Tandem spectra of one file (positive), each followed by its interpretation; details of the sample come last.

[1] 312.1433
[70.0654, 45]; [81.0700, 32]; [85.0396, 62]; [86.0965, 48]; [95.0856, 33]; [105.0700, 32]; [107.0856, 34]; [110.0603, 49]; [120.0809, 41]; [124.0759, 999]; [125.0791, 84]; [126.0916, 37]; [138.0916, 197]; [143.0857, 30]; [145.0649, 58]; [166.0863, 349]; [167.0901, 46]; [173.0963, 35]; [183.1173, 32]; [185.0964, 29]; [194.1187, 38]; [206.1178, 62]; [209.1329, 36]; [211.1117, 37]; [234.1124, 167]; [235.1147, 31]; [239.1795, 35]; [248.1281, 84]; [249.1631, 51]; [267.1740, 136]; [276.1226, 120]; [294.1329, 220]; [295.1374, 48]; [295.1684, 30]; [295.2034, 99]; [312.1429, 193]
C15H22NO6+; most likely C15H21NO6 as [M+H]+. No structure assigned. (p = 0.71). Retention time: 2.7 min.
Chance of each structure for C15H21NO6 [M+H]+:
  Domoic acid, CC(=CC=CC(C)C(=O)O)C1CNC(C(=O)O)C1CC(=O)O 0.14
  other 0.86
Peak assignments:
  m/z 70.0654 C4H8N+
  m/z 86.0965 C5H12N+
  m/z 110.0603 C6H8NO+
  m/z 120.0809 C8H10N+
  m/z 124.0759 C7H10NO+
  m/z 138.0916 C8H12NO+
  m/z 145.0649 C10H9O+
  m/z 166.0863 C9H12NO2+
  m/z 206.1178 C12H16NO2+
  m/z 234.1124 C13H16NO3+
  m/z 248.1281 C14H18NO3+
  m/z 276.1226 C15H18NO4+
  m/z 294.1329 C15H20NO5+
  m/z 312.1429 C15H22NO6+ precursor

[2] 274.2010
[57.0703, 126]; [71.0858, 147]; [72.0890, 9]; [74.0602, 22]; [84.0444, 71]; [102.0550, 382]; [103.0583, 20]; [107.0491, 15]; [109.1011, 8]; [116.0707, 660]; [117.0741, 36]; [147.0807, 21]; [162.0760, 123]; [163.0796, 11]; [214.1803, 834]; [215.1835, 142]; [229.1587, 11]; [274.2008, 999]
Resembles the [M+H]+ spectrum of a known compound (CCCCCCCCNC(CC(=O)O)C(=O)O, m/z 246.1700); the precursor differs by +C2H4. Formula C14H27NO4, [M+H]+. The formula is firmer than the structure. Retention time: 2.8 min.
Peak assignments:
  m/z 57.0703 C4H9+
  m/z 71.0858 C5H11+
  m/z 84.0444 C4H6NO+
  m/z 102.0550 C4H8NO2+
  m/z 116.0707 C5H10NO2+
  m/z 162.0760 C6H12NO4+
  m/z 214.1803 C12H24NO2+
  m/z 274.2008 C14H28NO4+ precursor

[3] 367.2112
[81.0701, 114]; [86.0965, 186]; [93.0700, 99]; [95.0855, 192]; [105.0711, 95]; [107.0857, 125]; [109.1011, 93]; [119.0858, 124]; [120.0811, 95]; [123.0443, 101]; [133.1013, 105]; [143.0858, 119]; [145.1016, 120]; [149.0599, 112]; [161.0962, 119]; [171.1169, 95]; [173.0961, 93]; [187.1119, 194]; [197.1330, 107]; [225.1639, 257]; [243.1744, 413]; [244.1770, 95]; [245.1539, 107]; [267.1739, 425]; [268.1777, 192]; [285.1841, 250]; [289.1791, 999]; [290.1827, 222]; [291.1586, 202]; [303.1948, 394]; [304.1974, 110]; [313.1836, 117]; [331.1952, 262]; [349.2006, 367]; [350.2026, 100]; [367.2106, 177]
The ion is best explained as C20H31O6+. Retention time: 2.8 min.
Peak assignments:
  m/z 81.0701 C6H9+
  m/z 93.0700 C7H9+
  m/z 95.0855 C7H11+
  m/z 107.0857 C8H11+
  m/z 109.1011 C8H13+
  m/z 119.0858 C9H11+
  m/z 123.0443 C7H7O2+
  m/z 133.1013 C10H13+
  m/z 143.0858 C11H11+
  m/z 145.1016 C11H13+
  m/z 149.0599 C9H9O2+
  m/z 161.0962 C11H13O+
  m/z 171.1169 C13H15+
  m/z 173.0961 C12H13O+
  m/z 187.1119 C13H15O+
  m/z 197.1330 C15H17+
  m/z 225.1639 C17H21+
  m/z 243.1744 C17H23O+
  m/z 245.1539 C16H21O2+
  m/z 267.1739 C19H23O+
  m/z 285.1841 C19H25O2+
  m/z 289.1791 C18H25O3+
  m/z 291.1586 C17H23O4+
  m/z 303.1948 C19H27O3+
  m/z 349.2006 C20H29O5+
  m/z 367.2106 C20H31O6+ precursor

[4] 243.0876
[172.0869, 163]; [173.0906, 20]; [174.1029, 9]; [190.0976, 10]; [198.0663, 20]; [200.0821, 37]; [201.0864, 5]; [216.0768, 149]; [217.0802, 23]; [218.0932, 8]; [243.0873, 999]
C12H10N4O2, seen as [M+H]+. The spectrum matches lumichrome, Cc1cc2nc3nc(O)nc(O)c3nc2cc1C (MSI level 2). Retention time: 2.8 min.
Peak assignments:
  m/z 172.0869 C10H10N3+
  m/z 198.0663 C11H8N3O+
  m/z 200.0821 C11H10N3O+
  m/z 216.0768 C11H10N3O2+
  m/z 243.0873 C12H11N4O2+ precursor

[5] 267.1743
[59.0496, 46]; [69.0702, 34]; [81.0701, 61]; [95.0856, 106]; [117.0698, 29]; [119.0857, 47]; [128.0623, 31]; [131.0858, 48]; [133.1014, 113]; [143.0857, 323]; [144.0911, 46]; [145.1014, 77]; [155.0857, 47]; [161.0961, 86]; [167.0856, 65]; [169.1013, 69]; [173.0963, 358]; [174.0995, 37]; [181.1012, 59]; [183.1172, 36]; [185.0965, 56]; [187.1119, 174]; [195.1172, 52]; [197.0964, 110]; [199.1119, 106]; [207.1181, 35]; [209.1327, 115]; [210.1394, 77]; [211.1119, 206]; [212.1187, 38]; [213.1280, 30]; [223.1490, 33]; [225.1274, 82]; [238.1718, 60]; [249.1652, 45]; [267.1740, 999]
Ion formula C19H23O+; adduct and structure open. (p = 0.99). Retention time: 2.8 min.
Peak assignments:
  m/z 59.0496 C3H7O+
  m/z 69.0702 C5H9+
  m/z 81.0701 C6H9+
  m/z 95.0856 C7H11+
  m/z 117.0698 C9H9+
  m/z 119.0857 C9H11+
  m/z 131.0858 C10H11+
  m/z 133.1014 C10H13+
  m/z 143.0857 C11H11+
  m/z 145.1014 C11H13+
  m/z 155.0857 C12H11+
  m/z 161.0961 C11H13O+
  m/z 167.0856 C13H11+
  m/z 169.1013 C13H13+
  m/z 173.0963 C12H13O+
  m/z 181.1012 C14H13+
  m/z 183.1172 C14H15+
  m/z 185.0965 C13H13O+
  m/z 187.1119 C13H15O+
  m/z 195.1172 C15H15+
  m/z 197.0964 C14H13O+
  m/z 199.1119 C14H15O+
  m/z 207.1181 C16H15+
  m/z 209.1327 C16H17+
  m/z 210.1394 C16H18+•
  m/z 211.1119 C15H15O+
  m/z 212.1187 C15H16O+•
  m/z 213.1280 C15H17O+
  m/z 223.1490 C17H19+
  m/z 225.1274 C16H17O+
  m/z 238.1718 C18H22+•
  m/z 249.1652 C19H21+
  m/z 267.1740 C19H23O+ precursor

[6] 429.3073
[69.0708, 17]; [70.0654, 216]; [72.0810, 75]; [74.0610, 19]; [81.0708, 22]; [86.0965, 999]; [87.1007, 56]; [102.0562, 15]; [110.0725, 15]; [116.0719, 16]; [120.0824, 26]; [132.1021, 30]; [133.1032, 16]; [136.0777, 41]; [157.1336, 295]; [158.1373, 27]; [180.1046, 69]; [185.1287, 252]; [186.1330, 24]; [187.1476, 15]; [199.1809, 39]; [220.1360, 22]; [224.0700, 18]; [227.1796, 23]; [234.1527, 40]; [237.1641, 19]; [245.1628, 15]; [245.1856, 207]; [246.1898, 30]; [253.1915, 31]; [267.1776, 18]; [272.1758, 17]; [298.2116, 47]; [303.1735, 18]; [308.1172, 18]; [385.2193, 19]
C21H41N4O5+; most likely C21H40N4O5 as [M+H]+. No structure assigned. (p = 0.97). Retention time: 2.8 min.
Peak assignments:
  m/z 70.0654 C4H8N+
  m/z 72.0810 C4H10N+
  m/z 86.0965 C5H12N+
  m/z 157.1336 C8H17N2O+
  m/z 185.1287 C9H17N2O2+
  m/z 245.1856 C12H25N2O3+
  m/z 298.2116 C15H28N3O3+

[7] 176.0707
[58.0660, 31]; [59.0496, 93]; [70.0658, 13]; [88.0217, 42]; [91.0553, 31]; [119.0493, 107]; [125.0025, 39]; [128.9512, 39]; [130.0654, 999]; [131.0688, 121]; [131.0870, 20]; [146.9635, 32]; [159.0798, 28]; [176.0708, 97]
C10H10NO2+; most likely C10H9NO2 as [M+H]+. No structure assigned. Class: Indoles and derivatives. (p = 0.99). Retention time: 2.9 min.
Chance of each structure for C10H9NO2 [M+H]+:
  Indole-3-acetic acid, O=C(O)Cc1c[nH]c2ccccc12 0.38
  other 0.62
Peak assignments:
  m/z 119.0493 C8H7O+
  m/z 130.0654 C9H8N+
  m/z 176.0708 C10H10NO2+ precursor

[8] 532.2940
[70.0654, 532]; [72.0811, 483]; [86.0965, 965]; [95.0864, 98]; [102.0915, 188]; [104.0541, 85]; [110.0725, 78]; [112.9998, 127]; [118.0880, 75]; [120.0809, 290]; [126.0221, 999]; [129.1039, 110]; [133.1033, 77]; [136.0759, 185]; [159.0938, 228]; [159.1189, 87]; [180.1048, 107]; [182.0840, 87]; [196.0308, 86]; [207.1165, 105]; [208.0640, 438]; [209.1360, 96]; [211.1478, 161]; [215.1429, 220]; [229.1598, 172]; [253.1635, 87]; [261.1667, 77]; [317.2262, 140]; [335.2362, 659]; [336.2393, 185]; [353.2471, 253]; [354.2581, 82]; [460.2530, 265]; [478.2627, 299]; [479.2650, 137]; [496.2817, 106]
C26H46NO8S+; most likely C26H45NO8S as [M+H]+. No structure assigned. Class: Steroids and steroid derivatives. (p = 0.91). Retention time: 2.9 min.
Chance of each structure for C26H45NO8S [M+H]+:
  CC(CCC(=O)NCCS(=O)(=O)O)C1CCC2(O)C3C(O)CC4CC(O)CC(O)C4(C)C3CCC12C 0.04
  CC(CCC(=O)NCCS(=O)(=O)O)C1CCC2C3C(O)C(O)C4CC(O)CCC4(C)C3CC(O)C12C (in silico) 0.03
  CC(CCC(=O)NCCS(=O)(=O)O)C1C(O)CC2C3C(O)C(O)C4CC(O)CCC4(C)C3CCC21C (in silico) 0.03
  other 0.90
Peak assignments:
  m/z 70.0654 C4H8N+
  m/z 72.0811 C4H10N+
  m/z 86.0965 C5H12N+
  m/z 95.0864 C7H11+
  m/z 102.0915 C5H12NO+
  m/z 120.0809 C8H10N+
  m/z 126.0221 C2H8NO3S+
  m/z 136.0759 C8H10NO+
  m/z 180.1048 C7H18NO2S+
  m/z 182.0840 C6H16NO3S+
  m/z 207.1165 C16H15+
  m/z 208.0640 C7H14NO4S+
  m/z 209.1360 C13H21S+
  m/z 211.1478 C16H19+
  m/z 215.1429 C15H19O+
  m/z 229.1598 C16H21O+
  m/z 261.1667 C17H25S+
  m/z 317.2262 C24H29+
  m/z 335.2362 C24H31O+
  m/z 353.2471 C24H33O2+
  m/z 460.2530 C26H38NO4S+
  m/z 478.2627 C26H40NO5S+

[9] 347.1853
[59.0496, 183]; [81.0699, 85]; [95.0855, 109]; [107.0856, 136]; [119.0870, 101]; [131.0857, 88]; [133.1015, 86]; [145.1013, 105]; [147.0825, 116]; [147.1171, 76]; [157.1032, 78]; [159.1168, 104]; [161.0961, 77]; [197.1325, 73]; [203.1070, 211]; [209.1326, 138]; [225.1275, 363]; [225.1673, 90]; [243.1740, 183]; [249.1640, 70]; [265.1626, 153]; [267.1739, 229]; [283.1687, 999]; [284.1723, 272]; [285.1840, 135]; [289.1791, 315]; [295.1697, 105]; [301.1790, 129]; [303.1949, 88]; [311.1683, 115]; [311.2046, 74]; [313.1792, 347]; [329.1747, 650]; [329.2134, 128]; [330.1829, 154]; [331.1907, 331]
Ion formula C20H27O5+; adduct and structure open. (p = 1.00). Retention time: 2.9 min.
Peak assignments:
  m/z 59.0496 C3H7O+
  m/z 81.0699 C6H9+
  m/z 95.0855 C7H11+
  m/z 107.0856 C8H11+
  m/z 131.0857 C10H11+
  m/z 133.1015 C10H13+
  m/z 145.1013 C11H13+
  m/z 147.1171 C11H15+
  m/z 159.1168 C12H15+
  m/z 161.0961 C11H13O+
  m/z 197.1325 C15H17+
  m/z 203.1070 C13H15O2+
  m/z 209.1326 C16H17+
  m/z 225.1275 C16H17O+
  m/z 243.1740 C17H23O+
  m/z 249.1640 C19H21+
  m/z 267.1739 C19H23O+
  m/z 283.1687 C19H23O2+
  m/z 285.1840 C19H25O2+
  m/z 289.1791 C18H25O3+
  m/z 301.1790 C19H25O3+
  m/z 303.1949 C19H27O3+
  m/z 329.1747 C20H25O4+
  m/z 330.1829 C20H26O4+•

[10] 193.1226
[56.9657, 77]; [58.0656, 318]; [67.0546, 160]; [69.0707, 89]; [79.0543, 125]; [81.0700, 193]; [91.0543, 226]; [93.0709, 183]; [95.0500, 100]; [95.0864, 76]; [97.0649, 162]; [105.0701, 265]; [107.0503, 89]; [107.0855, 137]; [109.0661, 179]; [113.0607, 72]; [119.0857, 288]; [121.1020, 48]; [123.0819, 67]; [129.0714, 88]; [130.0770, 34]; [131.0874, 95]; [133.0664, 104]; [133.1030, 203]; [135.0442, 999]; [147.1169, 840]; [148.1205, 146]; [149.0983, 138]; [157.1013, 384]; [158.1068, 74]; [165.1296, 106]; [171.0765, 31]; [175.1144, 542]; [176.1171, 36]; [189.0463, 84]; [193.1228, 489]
Ion formula C12H17O2+; adduct and structure open. May be an in-source fragment. (p = 1.00). Retention time: 2.9 min.
Peak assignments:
  m/z 67.0546 C5H7+
  m/z 69.0707 C5H9+
  m/z 79.0543 C6H7+
  m/z 81.0700 C6H9+
  m/z 91.0543 C7H7+
  m/z 93.0709 C7H9+
  m/z 95.0500 C6H7O+
  m/z 95.0864 C7H11+
  m/z 97.0649 C6H9O+
  m/z 105.0701 C8H9+
  m/z 107.0503 C7H7O+
  m/z 107.0855 C8H11+
  m/z 113.0607 C6H9O2+
  m/z 119.0857 C9H11+
  m/z 121.1020 C9H13+
  m/z 135.0442 C8H7O2+
  m/z 147.1169 C11H15+
  m/z 157.1013 C12H13+
  m/z 193.1228 C12H17O2+ precursor

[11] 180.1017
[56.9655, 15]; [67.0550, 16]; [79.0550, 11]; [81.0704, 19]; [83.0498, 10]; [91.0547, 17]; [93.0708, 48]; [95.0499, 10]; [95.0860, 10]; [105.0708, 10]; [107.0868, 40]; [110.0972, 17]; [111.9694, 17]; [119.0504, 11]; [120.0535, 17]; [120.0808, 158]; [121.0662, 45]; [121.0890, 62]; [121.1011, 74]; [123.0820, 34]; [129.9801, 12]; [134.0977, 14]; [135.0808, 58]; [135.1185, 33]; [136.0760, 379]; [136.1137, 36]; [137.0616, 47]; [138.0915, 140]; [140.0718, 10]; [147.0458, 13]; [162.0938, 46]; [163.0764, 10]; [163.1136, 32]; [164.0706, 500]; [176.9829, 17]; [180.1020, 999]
Ion formula C10H14NO2+; adduct and structure open. May be an in-source fragment. (p = 1.00). Retention time: 2.9 min.
Peak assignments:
  m/z 93.0708 C7H9+
  m/z 120.0808 C8H10N+
  m/z 121.0890 C8H11N+•
  m/z 121.1011 C9H13+
  m/z 135.0808 C9H11O+
  m/z 136.0760 C8H10NO+
  m/z 138.0915 C8H12NO+
  m/z 164.0706 C9H10NO2+
  m/z 180.1020 C10H14NO2+ precursor

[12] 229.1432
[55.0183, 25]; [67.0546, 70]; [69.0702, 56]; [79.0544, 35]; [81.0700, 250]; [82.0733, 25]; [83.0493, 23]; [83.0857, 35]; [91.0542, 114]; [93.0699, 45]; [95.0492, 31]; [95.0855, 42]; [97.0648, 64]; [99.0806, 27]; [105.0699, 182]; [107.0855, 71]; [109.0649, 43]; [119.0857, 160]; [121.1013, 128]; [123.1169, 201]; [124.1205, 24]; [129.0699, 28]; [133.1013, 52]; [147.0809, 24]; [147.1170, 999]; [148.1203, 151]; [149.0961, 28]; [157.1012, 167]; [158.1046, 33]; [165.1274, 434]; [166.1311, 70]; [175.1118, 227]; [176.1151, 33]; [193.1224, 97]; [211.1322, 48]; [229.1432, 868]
Ion formula C12H21O4+; adduct and structure open. (p = 1.00). Retention time: 2.9 min.
Peak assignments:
  m/z 67.0546 C5H7+
  m/z 69.0702 C5H9+
  m/z 81.0700 C6H9+
  m/z 91.0542 C7H7+
  m/z 93.0699 C7H9+
  m/z 95.0855 C7H11+
  m/z 97.0648 C6H9O+
  m/z 105.0699 C8H9+
  m/z 107.0855 C8H11+
  m/z 109.0649 C7H9O+
  m/z 119.0857 C9H11+
  m/z 121.1013 C9H13+
  m/z 123.1169 C9H15+
  m/z 133.1013 C10H13+
  m/z 147.1170 C11H15+
  m/z 157.1012 C12H13+
  m/z 165.1274 C11H17O+
  m/z 175.1118 C12H15O+
  m/z 193.1224 C12H17O2+
  m/z 211.1322 C12H19O3+
  m/z 229.1432 C12H21O4+ precursor

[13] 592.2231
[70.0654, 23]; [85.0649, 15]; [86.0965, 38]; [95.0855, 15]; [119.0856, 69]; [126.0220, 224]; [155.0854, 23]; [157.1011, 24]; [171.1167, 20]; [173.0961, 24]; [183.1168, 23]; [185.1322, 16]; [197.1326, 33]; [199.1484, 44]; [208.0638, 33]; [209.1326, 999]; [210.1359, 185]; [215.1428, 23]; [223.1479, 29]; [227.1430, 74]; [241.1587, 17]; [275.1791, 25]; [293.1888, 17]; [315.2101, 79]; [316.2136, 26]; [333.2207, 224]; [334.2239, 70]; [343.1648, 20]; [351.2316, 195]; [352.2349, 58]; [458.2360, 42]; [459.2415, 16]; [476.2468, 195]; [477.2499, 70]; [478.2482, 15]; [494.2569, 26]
Ion formula C26H42NO10S2+; adduct and structure open. Class: Steroids and steroid derivatives. (p = 0.90). Retention time: 2.9 min.
Peak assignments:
  m/z 119.0856 C9H11+
  m/z 126.0220 C2H8NO3S+
  m/z 199.1484 C15H19+
  m/z 209.1326 C16H17+
  m/z 227.1430 C16H19O+
  m/z 315.2101 C24H27+
  m/z 333.2207 C24H29O+
  m/z 351.2316 C24H31O2+
  m/z 476.2468 C22H38NO10+

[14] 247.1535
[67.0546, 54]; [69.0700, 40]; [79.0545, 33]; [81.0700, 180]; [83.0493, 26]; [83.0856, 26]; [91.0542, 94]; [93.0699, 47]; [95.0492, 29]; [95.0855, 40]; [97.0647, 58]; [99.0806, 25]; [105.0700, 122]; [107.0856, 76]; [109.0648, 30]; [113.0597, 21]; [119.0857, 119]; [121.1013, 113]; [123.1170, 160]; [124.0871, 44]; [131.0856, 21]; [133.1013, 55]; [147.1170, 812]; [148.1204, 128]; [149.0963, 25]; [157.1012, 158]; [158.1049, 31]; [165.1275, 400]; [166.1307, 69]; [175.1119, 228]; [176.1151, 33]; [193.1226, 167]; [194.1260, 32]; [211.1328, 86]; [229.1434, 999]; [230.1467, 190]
C12H23O5+; most likely C12H22O5 as [M+H]+. No structure assigned. (p = 0.99). Retention time: 2.9 min.
Chance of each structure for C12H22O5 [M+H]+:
  3-hydroxydodecanedioic acid, O=C(O)CCCCCCCCC(O)CC(=O)O 0.30
  6-hydroxydodecanedioic acid, O=C(O)CCCCCC(O)CCCCC(=O)O 0.08
  5-hydroxydodecanedioic acid, O=C(O)CCCCCCC(O)CCCC(=O)O 0.05
  other 0.57
Peak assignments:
  m/z 67.0546 C5H7+
  m/z 69.0700 C5H9+
  m/z 81.0700 C6H9+
  m/z 91.0542 C7H7+
  m/z 93.0699 C7H9+
  m/z 95.0855 C7H11+
  m/z 97.0647 C6H9O+
  m/z 105.0700 C8H9+
  m/z 107.0856 C8H11+
  m/z 119.0857 C9H11+
  m/z 121.1013 C9H13+
  m/z 123.1170 C9H15+
  m/z 133.1013 C10H13+
  m/z 147.1170 C11H15+
  m/z 157.1012 C12H13+
  m/z 165.1275 C11H17O+
  m/z 175.1119 C12H15O+
  m/z 193.1226 C12H17O2+
  m/z 211.1328 C12H19O3+
  m/z 229.1434 C12H21O4+

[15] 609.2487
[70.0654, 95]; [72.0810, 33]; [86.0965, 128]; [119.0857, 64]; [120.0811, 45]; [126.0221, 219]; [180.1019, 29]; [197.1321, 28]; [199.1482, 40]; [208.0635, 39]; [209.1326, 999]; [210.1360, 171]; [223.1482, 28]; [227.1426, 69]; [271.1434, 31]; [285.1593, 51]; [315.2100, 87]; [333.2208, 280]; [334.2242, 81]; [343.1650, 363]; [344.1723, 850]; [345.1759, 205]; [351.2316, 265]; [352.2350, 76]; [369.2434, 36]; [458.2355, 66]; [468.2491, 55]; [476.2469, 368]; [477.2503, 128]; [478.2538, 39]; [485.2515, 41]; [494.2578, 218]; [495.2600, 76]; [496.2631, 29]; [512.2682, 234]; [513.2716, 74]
C26H45N2O10S2+; most likely C26H41NO10S2 as [M+NH4]+. No structure assigned. Class: Steroids and steroid derivatives. (p = 0.94). Retention time: 2.9 min.
Peak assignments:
  m/z 70.0654 C4H8N+
  m/z 86.0965 C5H12N+
  m/z 119.0857 C9H11+
  m/z 120.0811 C8H10N+
  m/z 126.0221 C2H8NO3S+
  m/z 227.1426 C16H19O+
  m/z 285.1593 C17H21N2O2+
  m/z 476.2469 C22H38NO10+
  m/z 494.2578 C23H44NO6S2+
  m/z 512.2682 C26H42NO7S+

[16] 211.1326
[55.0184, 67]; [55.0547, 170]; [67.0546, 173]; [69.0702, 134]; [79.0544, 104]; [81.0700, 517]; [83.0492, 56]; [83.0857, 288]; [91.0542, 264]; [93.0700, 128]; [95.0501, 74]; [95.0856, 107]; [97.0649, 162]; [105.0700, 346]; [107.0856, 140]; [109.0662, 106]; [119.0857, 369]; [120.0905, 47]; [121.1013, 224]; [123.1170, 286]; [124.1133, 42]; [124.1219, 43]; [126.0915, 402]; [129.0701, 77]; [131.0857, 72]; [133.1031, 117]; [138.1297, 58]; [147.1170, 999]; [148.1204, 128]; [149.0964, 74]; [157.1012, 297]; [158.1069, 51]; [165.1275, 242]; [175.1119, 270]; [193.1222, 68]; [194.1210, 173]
Ion formula C12H19O3+; adduct and structure open. May be an in-source fragment. (p = 1.00). Retention time: 2.9 min.
Peak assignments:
  m/z 55.0184 C3H3O+
  m/z 55.0547 C4H7+
  m/z 67.0546 C5H7+
  m/z 69.0702 C5H9+
  m/z 79.0544 C6H7+
  m/z 81.0700 C6H9+
  m/z 83.0492 C5H7O+
  m/z 83.0857 C6H11+
  m/z 91.0542 C7H7+
  m/z 93.0700 C7H9+
  m/z 95.0501 C6H7O+
  m/z 95.0856 C7H11+
  m/z 97.0649 C6H9O+
  m/z 105.0700 C8H9+
  m/z 107.0856 C8H11+
  m/z 119.0857 C9H11+
  m/z 121.1013 C9H13+
  m/z 123.1170 C9H15+
  m/z 129.0701 C10H9+
  m/z 131.0857 C10H11+
  m/z 147.1170 C11H15+
  m/z 149.0964 C10H13O+
  m/z 157.1012 C12H13+
  m/z 165.1275 C11H17O+
  m/z 175.1119 C12H15O+
  m/z 193.1222 C12H17O2+

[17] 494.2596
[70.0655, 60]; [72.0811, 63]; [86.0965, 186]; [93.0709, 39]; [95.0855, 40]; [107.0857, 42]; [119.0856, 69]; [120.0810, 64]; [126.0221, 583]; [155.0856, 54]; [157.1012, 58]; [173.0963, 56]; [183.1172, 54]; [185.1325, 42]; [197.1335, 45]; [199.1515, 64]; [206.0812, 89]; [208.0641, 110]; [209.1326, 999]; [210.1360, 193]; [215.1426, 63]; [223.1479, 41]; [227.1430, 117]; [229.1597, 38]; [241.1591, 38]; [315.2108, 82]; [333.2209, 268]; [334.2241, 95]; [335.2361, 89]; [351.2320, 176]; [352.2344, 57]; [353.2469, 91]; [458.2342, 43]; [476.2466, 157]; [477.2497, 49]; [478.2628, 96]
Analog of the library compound (CC(CCC(=O)NCCS(=O)(=O)O)C1CCC2C3C=CC4CC(=O)CCC4(C)C3CC(O)C12C); mass difference -2.0157, -H2. That gives C26H39NO6S ([M+H]+). The formula is firmer than the structure. May be an in-source fragment of scan 15. Retention time: 2.9 min.
Peak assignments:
  m/z 70.0655 C4H8N+
  m/z 86.0965 C5H12N+
  m/z 93.0709 C7H9+
  m/z 95.0855 C7H11+
  m/z 107.0857 C8H11+
  m/z 119.0856 C9H11+
  m/z 126.0221 C2H8NO3S+
  m/z 155.0856 C12H11+
  m/z 157.1012 C12H13+
  m/z 173.0963 C12H13O+
  m/z 183.1172 C14H15+
  m/z 185.1325 C14H17+
  m/z 197.1335 C15H17+
  m/z 199.1515 C12H23S+
  m/z 208.0641 C7H14NO4S+
  m/z 209.1326 C16H17+
  m/z 215.1426 C15H19O+
  m/z 223.1479 C17H19+
  m/z 227.1430 C16H19O+
  m/z 229.1597 C16H21O+
  m/z 241.1591 C17H21O+
  m/z 315.2108 C24H27+
  m/z 333.2209 C24H29O+
  m/z 335.2361 C24H31O+
  m/z 351.2320 C24H31O2+
  m/z 353.2469 C24H33O2+
  m/z 458.2342 C26H36NO4S+
  m/z 476.2466 C26H38NO5S+

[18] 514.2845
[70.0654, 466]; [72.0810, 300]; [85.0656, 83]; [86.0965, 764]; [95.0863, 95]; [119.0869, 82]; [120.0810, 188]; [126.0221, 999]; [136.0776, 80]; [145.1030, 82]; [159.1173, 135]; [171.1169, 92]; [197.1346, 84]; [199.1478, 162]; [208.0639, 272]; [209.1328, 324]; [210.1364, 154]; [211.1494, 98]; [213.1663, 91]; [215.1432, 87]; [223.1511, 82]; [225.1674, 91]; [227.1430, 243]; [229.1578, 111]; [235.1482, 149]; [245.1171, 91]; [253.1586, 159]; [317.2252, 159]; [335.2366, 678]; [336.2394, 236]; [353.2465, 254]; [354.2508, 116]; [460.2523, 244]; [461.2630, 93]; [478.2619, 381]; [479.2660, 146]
Ion formula C26H44NO7S+; adduct and structure open. Class: Steroids and steroid derivatives. (p = 1.00). Retention time: 3.0 min.
Peak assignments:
  m/z 70.0654 C4H8N+
  m/z 72.0810 C4H10N+
  m/z 85.0656 C5H9O+
  m/z 86.0965 C5H12N+
  m/z 95.0863 C7H11+
  m/z 120.0810 C8H10N+
  m/z 126.0221 C2H8NO3S+
  m/z 159.1173 C12H15+
  m/z 171.1169 C13H15+
  m/z 199.1478 C15H19+
  m/z 208.0639 C7H14NO4S+
  m/z 209.1328 C16H17+
  m/z 211.1494 C16H19+
  m/z 213.1663 C13H25S+
  m/z 215.1432 C15H19O+
  m/z 223.1511 C14H23S+
  m/z 225.1674 C14H25S+
  m/z 227.1430 C16H19O+
  m/z 229.1578 C16H21O+
  m/z 235.1482 C18H19+
  m/z 245.1171 C15H17O3+
  m/z 253.1586 C18H21O+
  m/z 317.2252 C24H29+
  m/z 335.2366 C24H31O+
  m/z 353.2465 C24H33O2+
  m/z 460.2523 C26H38NO4S+
  m/z 478.2619 C26H40NO5S+

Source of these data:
Organism: Mus musculus
Mass spectrometer: Q-Exactive
Preparation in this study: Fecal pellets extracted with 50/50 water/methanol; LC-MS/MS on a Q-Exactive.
Medium: high-fat diet
Time: collection 4
Cage: 1
Extract: 50/50 water/methanol
Treatment: intermittent hypoxia (IHH)
Latitude and longitude as deposited: 32.84 N, 117.26 W
Setting: In chamber
Genotype: LDLR knockout
Dose: 8 weeks
Material: feces
Project: Mouse Fecal Metabolites
